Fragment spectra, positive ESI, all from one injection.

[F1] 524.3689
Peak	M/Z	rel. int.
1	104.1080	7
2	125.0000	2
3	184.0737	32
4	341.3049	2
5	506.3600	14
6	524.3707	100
Lipid: LPC 18:0 (C26H54NO7P, [M+H]+). Retention 2.4 min.
Annotated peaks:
104.1080: C5H14NO+
125.0000: C2H6O4P+
184.0737: C5H15NO4P+
341.3049: C21H41O3+
506.3600: C26H53NO6P+ loss of H2O
524.3707: C26H55NO7P+ (precursor)

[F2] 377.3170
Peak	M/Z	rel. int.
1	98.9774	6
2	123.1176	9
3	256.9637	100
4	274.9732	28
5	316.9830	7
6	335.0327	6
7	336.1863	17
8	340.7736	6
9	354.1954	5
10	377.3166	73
Unassigned. Retention 2.6 min.

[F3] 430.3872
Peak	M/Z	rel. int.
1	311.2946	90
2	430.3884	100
The ion is C25H52NO4+. Retention 2.5 min.
Annotated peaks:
311.2946: C20H39O2+
430.3884: C25H52NO4+ (precursor)

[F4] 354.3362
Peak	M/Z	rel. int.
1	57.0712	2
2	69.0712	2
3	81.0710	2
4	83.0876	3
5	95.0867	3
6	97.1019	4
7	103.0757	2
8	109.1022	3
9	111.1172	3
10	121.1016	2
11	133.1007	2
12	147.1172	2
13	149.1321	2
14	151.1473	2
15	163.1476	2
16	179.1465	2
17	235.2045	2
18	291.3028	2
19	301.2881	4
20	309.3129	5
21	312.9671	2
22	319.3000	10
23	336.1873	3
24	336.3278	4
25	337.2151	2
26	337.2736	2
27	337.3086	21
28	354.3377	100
The ion is C22H44NO2+. Retention 2.5 min.
Annotated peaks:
81.0710: C6H9+
95.0867: C7H11+
97.1019: C7H13+
103.0757: C5H11O2+
109.1022: C8H13+
111.1172: C8H15+
121.1016: C9H13+
133.1007: C10H13+
147.1172: C11H15+
149.1321: C11H17+
151.1473: C11H19+
163.1476: C12H19+
301.2881: C22H37+ loss of 2 H2O + NH3
319.3000: C22H39O+ loss of H2O + NH3
336.3278: C22H42NO+ loss of H2O
337.3086: C22H41O2+ loss of NH3
354.3377: C22H44NO2+ (precursor)

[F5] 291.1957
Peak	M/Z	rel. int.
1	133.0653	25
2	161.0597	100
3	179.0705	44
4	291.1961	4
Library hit: Octinoxate; C18H26O3; [M+H]+; CCCCC(CC)COC(=O)C=Cc1ccc(OC)cc1. Retention 2.2 min.
Annotated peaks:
133.0653: C9H9O+ (piece *C=Cc1ccc(OC)cc1)
161.0597: C10H9O2+ (piece *C(=O)C=Cc1ccc(OC)cc1)
179.0705: C10H11O3+ (piece *OC(=O)C=Cc1ccc(OC)cc1)
291.1961: C18H27O3+ (precursor)

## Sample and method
Sample origin: Mus musculus
Method: positive ion mode
Material: Sciatic Nerve
Health: diabetic
Genotype: db/db diabetic
Title: Metabolomics Workbench ST000667 - GNPS - Diabetic Microvascular Plasma/Tissue Comparison
MassIVE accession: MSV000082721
